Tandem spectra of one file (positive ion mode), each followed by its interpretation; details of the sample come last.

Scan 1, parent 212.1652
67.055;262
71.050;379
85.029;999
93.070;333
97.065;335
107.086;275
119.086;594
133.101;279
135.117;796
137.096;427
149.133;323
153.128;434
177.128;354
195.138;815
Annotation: Ion formula C12H22NO2+; adduct and structure open. Eluted at 2.4 min.
Annotated peaks: 195.138 = C12H19O2+ (NH3 lost); 177.128 = C12H17O+ (H2O + NH3 lost); 153.128 = C10H17O+ (C2H5NO lost); 149.133 = C11H17+ (CH5NO2 lost); 137.096 = C9H13O+ (C3H9NO lost); 135.117 = C10H15+ (C2H7NO2 lost); 133.101 = C10H13+ (C2H9NO2 lost); 119.086 = C9H11+ (C3H11NO2 lost); 107.086 = C8H11+; 97.065 = C6H9O+; 93.070 = C7H9+; 85.029 = C4H5O2+; 71.050 = C4H7O+; 67.055 = C5H7+

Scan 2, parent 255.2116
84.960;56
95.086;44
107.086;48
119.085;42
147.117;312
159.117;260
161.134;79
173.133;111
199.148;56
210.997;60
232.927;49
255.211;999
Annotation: Ion formula C19H27+; adduct and structure open. Eluted at 2.5 min.
Annotated peaks: 255.211 = C19H27+ (precursor); 199.148 = C15H19+ (C4H8 lost); 173.133 = C13H17+ (C6H10 lost); 161.134 = C12H17+ (C7H10 lost); 159.117 = C12H15+ (C7H12 lost); 147.117 = C11H15+; 119.085 = C9H11+; 107.086 = C8H11+; 95.086 = C7H11+

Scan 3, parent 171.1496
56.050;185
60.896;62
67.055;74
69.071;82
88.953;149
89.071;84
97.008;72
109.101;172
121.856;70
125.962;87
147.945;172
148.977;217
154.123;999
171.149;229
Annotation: Ion formula C9H19N2O+; adduct and structure open. Eluted at 2.1 min.
Annotated peaks: 171.149 = C9H19N2O+ (precursor); 154.123 = C9H16NO+ (NH3 lost); 109.101 = C8H13+ (CH6N2O lost); 89.071 = C3H9N2O+ (C6H10 lost); 69.071 = C5H9+; 67.055 = C5H7+; 56.050 = C3H6N+

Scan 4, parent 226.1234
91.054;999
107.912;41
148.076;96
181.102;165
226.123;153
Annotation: Ion formula C15H16NO+; adduct and structure open. Eluted at 3.7 min.
Annotated peaks: 226.123 = C15H16NO+ (precursor); 181.102 = C14H13+ (CH3NO lost); 148.076 = C9H10NO+ (C6H6 lost); 91.054 = C7H7+

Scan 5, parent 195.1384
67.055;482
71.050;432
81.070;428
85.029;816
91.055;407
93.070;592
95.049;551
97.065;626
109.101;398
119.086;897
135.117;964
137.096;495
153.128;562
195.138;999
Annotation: Ion formula C12H19O2+; adduct and structure open. May be an in-source fragment of scan 1. Eluted at 2.4 min.
Annotated peaks: 195.138 = C12H19O2+ (precursor); 153.128 = C10H17O+ (C2H2O lost); 137.096 = C9H13O+ (C3H6O lost); 135.117 = C10H15+ (C2H4O2 lost); 119.086 = C9H11+ (C3H8O2 lost); 109.101 = C8H13+ (C4H6O2 lost); 97.065 = C6H9O+ (C6H10O lost); 95.049 = C6H7O+; 93.070 = C7H9+; 91.055 = C7H7+; 85.029 = C4H5O2+; 81.070 = C6H9+; 71.050 = C4H7O+; 67.055 = C5H7+

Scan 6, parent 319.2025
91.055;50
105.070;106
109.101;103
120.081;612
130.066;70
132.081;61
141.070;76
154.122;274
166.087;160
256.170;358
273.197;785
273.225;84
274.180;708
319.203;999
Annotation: Ion formula C18H27N2O3+; adduct and structure open. Likely class: Carboxylic acids and derivatives. Eluted at 2.0 min.
Annotated peaks: 319.203 = C18H27N2O3+ (precursor); 274.180 = C17H24NO2+ (CH3NO lost); 273.197 = C17H25N2O+ (CH2O2 lost); 256.170 = C17H22NO+ (CH5NO2 lost); 166.087 = C9H12NO2+; 154.122 = C9H16NO+; 141.070 = C11H9+; 132.081 = C9H10N+; 130.066 = C9H8N+; 120.081 = C8H10N+; 109.101 = C8H13+; 105.070 = C8H9+; 91.055 = C7H7+

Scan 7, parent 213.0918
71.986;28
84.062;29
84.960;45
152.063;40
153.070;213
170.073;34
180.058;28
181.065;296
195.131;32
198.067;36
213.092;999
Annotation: Ion formula C14H13O2+; adduct and structure open. Eluted at 2.7 min.
Annotated peaks: 213.092 = C14H13O2+ (precursor); 198.067 = C13H10O2+•; 181.065 = C13H9O+ (CH4O lost); 170.073 = C12H10O+•; 153.070 = C12H9+ (C2H4O2 lost); 152.063 = C12H8+•

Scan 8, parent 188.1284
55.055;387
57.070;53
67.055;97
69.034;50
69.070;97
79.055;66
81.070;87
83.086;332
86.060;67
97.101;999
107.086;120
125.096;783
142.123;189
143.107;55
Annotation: Ion C9H18NO3+, likely [M+H]+ of C9H17NO3; structure open. Likely class: Fatty Acyls. Eluted at 6.1 min.
Annotated peaks: 143.107 = C8H15O2+ (CH3NO lost); 142.123 = C8H16NO+ (CH2O2 lost); 125.096 = C8H13O+ (CH5NO2 lost); 107.086 = C8H11+ (CH7NO3 lost); 97.101 = C7H13+ (C2H5NO3 lost); 86.060 = C4H8NO+; 83.086 = C6H11+; 81.070 = C6H9+; 79.055 = C6H7+; 69.070 = C5H9+; 69.034 = C4H5O+; 67.055 = C5H7+; 57.070 = C4H9+; 55.055 = C4H7+

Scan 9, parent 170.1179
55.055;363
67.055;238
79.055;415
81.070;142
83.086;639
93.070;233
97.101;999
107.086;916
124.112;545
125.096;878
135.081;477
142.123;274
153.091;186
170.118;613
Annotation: Ion formula C9H16NO2+; adduct and structure open. Eluted at 1.9 min.
Candidates for C9H17NO3 [M+H-H2O]+, with the chance of each: 9-amino-9-oxononanoic acid, NC(=O)CCCCCCCC(=O)O, p=0.10; something else, p=0.90
Annotated peaks: 170.118 = C9H16NO2+ (precursor); 153.091 = C9H13O2+ (NH3 lost); 142.123 = C8H16NO+ (CO lost); 135.081 = C9H11O+ (H2O + NH3 lost); 125.096 = C8H13O+ (CH3NO lost); 124.112 = C8H14N+ (CH2O2 lost); 107.086 = C8H11+ (CH5NO2 lost); 97.101 = C7H13+ (C2H3NO2 lost); 93.070 = C7H9+ (C2H7NO2 lost); 83.086 = C6H11+ (C3H5NO2 lost); 81.070 = C6H9+ (C3H7NO2 lost); 79.055 = C6H7+ (C3H9NO2 lost); 67.055 = C5H7+; 55.055 = C4H7+

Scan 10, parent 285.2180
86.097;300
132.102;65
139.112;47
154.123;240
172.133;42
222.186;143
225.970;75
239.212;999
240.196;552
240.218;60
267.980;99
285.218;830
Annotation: Ion formula C15H29N2O3+; adduct and structure open. Likely class: Carboxylic acids and derivatives. Eluted at 1.9 min.
Annotated peaks: 285.218 = C15H29N2O3+ (precursor); 240.196 = C14H26NO2+ (CH3NO lost); 239.212 = C14H27N2O+ (CH2O2 lost); 222.186 = C14H24NO+ (CH5NO2 lost); 172.133 = C9H18NO2+; 154.123 = C9H16NO+; 139.112 = C9H15O+; 132.102 = C6H14NO2+; 86.097 = C5H12N+

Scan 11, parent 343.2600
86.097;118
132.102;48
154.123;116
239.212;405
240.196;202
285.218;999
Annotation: Ion C18H35N2O4+, likely [M+H]+ of C18H34N2O4; structure open. Likely class: Carboxylic acids and derivatives. Eluted at 1.9 min.
Annotated peaks: 285.218 = C15H29N2O3+ (C3H6O lost); 240.196 = C14H26NO2+; 239.212 = C14H27N2O+; 154.123 = C9H16NO+; 132.102 = C6H14NO2+; 86.097 = C5H12N+

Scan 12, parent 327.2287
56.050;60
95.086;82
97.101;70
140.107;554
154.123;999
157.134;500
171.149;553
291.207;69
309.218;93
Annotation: Ion formula C17H31N2O4+; adduct and structure open. Eluted at 2.0 min.
Annotated peaks: 309.218 = C17H29N2O3+ (H2O lost); 291.207 = C17H27N2O2+ (2 H2O lost); 171.149 = C9H19N2O+; 157.134 = C8H17N2O+; 154.123 = C9H16NO+; 140.107 = C8H14NO+; 97.101 = C7H13+; 95.086 = C7H11+; 56.050 = C3H6N+

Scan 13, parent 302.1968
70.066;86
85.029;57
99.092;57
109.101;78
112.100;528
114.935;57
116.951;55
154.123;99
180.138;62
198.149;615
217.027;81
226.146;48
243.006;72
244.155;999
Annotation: Ion formula C15H28NO5+; adduct and structure open. Eluted at 1.9 min.
Annotated peaks: 244.155 = C12H22NO4+ (C3H6O lost); 198.149 = C11H20NO2+; 180.138 = C11H18NO+; 154.123 = C9H16NO+; 109.101 = C8H13+; 85.029 = C4H5O2+; 70.066 = C4H8N+

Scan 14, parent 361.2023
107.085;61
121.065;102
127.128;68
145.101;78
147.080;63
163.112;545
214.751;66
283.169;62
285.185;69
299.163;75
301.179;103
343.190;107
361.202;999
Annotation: [M+H]+ of C21H28O5. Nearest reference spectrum Cortisone, CC12CCC(=O)C=C1CCC1C2C(=O)CC2(C)C1CCC2(O)C(=O)CO; the fit is partial, so an isomer is as likely. Belongs to Steroids and steroid derivatives. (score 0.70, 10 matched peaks). Eluted at 2.5 min.
Annotated peaks: 361.202 = C21H29O5+ (precursor); 343.190 = C21H27O4+ (H2O lost); 285.185 = C19H25O2+ (C2H4O3 lost); 283.169 = C19H23O2+ (C2H6O3 lost); 163.112 = C11H15O+; 147.080 = C10H11O+; 145.101 = C11H13+; 121.065 = C8H9O+; 107.085 = C8H11+

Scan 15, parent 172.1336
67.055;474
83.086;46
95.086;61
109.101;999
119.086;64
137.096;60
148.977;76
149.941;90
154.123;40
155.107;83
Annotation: Ion formula C9H18NO2+; adduct and structure open. Eluted at 1.9 min.
Annotated peaks: 155.107 = C9H15O2+ (NH3 lost); 154.123 = C9H16NO+ (H2O lost); 137.096 = C9H13O+ (H2O + NH3 lost); 119.086 = C9H11+ (2 H2O + NH3 lost); 109.101 = C8H13+ (CH5NO2 lost); 95.086 = C7H11+ (C2H7NO2 lost); 83.086 = C6H11+ (C3H7NO2 lost); 67.055 = C5H7+

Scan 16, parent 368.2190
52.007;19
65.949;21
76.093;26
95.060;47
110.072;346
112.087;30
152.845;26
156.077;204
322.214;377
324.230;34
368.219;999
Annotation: Ion C18H30N3O5+, likely [M+H]+ of C18H29N3O5; structure open. Eluted at 1.8 min.
Candidates for C18H29N3O5 [M+H]+, with the chance of each: O=C(O)CCCCCCCCCCC(=O)NC(Cc1cnc[nH]1)C(=O)O (in silico), p=0.21; something else, p=0.79
Annotated peaks: 368.219 = C18H30N3O5+ (precursor); 324.230 = C17H30N3O3+ (CO2 lost); 322.214 = C17H28N3O3+ (CH2O2 lost); 156.077 = C6H10N3O2+; 112.087 = C5H10N3+; 110.072 = C5H8N3+; 95.060 = C5H7N2+

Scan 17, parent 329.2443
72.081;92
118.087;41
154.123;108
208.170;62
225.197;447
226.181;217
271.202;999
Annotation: Ion C17H33N2O4+, likely [M+H]+ of C17H32N2O4; structure open. Likely class: Carboxylic acids and derivatives. Eluted at 1.8 min.
Annotated peaks: 271.202 = C14H27N2O3+ (C3H6O lost); 226.181 = C13H24NO2+; 225.197 = C13H25N2O+; 208.170 = C13H22NO+; 154.123 = C9H16NO+; 118.087 = C5H12NO2+; 72.081 = C4H10N+

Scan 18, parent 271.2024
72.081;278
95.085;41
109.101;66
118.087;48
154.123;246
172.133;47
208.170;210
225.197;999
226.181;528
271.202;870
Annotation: Ion formula C14H27N2O3+; adduct and structure open. Likely class: Carboxylic acids and derivatives. Co-elutes with scan 17, which gives this ion as a fragment: possibly formed in the source. Eluted at 1.8 min.
Annotated peaks: 271.202 = C14H27N2O3+ (precursor); 226.181 = C13H24NO2+ (CH3NO lost); 225.197 = C13H25N2O+ (CH2O2 lost); 208.170 = C13H22NO+ (CH5NO2 lost); 172.133 = C9H18NO2+ (C5H9NO lost); 154.123 = C9H16NO+; 118.087 = C5H12NO2+; 109.101 = C8H13+; 95.085 = C7H11+; 72.081 = C4H10N+

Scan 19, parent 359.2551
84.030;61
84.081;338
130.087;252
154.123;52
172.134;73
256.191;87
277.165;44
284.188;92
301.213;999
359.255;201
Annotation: Ion C18H35N2O5+, likely [M+H]+ of C18H34N2O5; structure open. Eluted at 1.8 min.
Annotated peaks: 359.255 = C18H35N2O5+ (precursor); 301.213 = C15H29N2O4+ (C3H6O lost); 284.188 = C15H26NO4+ (C3H9NO lost); 256.191 = C14H26NO3+; 172.134 = C9H18NO2+; 154.123 = C9H16NO+; 130.087 = C6H12NO2+; 84.081 = C5H10N+

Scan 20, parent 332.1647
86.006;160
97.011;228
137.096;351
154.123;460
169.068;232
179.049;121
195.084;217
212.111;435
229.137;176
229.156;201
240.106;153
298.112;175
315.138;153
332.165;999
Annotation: Ion C14H26N3O4S+; neutral C14H25N3O4S, RDBE 4; structure open. Eluted at 1.9 min.
Annotated peaks: 332.165 = C14H26N3O4S+ (precursor); 315.138 = C14H23N2O4S+ (NH3 lost); 240.106 = C12H18NO2S+ (C2H8N2O2 lost); 229.156 = C11H21N2O3+; 229.137 = C11H21N2OS+; 212.111 = C11H18NOS+; 195.084 = C11H15OS+; 179.049 = C5H11N2O3S+; 169.068 = C9H13OS+; 154.123 = C9H16NO+; 137.096 = C9H13O+; 97.011 = C5H5S+; 86.006 = C3H4NS+

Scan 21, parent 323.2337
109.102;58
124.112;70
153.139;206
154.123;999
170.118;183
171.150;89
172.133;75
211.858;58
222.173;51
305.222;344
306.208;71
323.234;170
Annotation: Ion formula C18H31N2O3+; adduct and structure open. Likely class: Carboxylic acids and derivatives. Eluted at 2.1 min.
Candidates for C18H30N2O3 [M+H]+, with the chance of each: NCC1(CC(=O)N2C(C(=O)O)CC3CCCCC32)CCCCC1, p=0.13; something else, p=0.87
Annotated peaks: 323.234 = C18H31N2O3+ (precursor); 306.208 = C18H28NO3+ (NH3 lost); 305.222 = C18H29N2O2+ (H2O lost); 172.133 = C9H18NO2+; 171.150 = C9H19N2O+; 170.118 = C9H16NO2+; 154.123 = C9H16NO+; 153.139 = C9H17N2+; 124.112 = C8H14N+; 109.102 = C8H13+

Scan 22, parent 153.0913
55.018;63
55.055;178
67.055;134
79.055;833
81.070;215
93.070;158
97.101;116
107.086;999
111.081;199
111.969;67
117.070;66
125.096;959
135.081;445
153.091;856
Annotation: Ion formula C9H13O2+; adduct and structure open. Eluted at 1.9 min.
Annotated peaks: 153.091 = C9H13O2+ (precursor); 135.081 = C9H11O+ (H2O lost); 125.096 = C8H13O+ (CO lost); 117.070 = C9H9+ (2 H2O lost); 111.081 = C7H11O+ (C2H2O lost); 107.086 = C8H11+ (CH2O2 lost); 97.101 = C7H13+ (C2O2 lost); 93.070 = C7H9+ (C2H4O2 lost); 81.070 = C6H9+ (C3H4O2 lost); 79.055 = C6H7+ (C3H6O2 lost); 67.055 = C5H7+ (C4H6O2 lost); 55.055 = C4H7+ (C5H6O2 lost); 55.018 = C3H3O+ (C6H10O lost)

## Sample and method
Organism: Homo sapiens
MS platform: Q Exactive
Study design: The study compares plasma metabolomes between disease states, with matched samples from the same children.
Sample metadata: extract: methanol-water 4:1; material: blood plasma; method: C18 reverse phase, positive mode, Q Exactive; clinical group: Kawasaki disease, acute illness
Title: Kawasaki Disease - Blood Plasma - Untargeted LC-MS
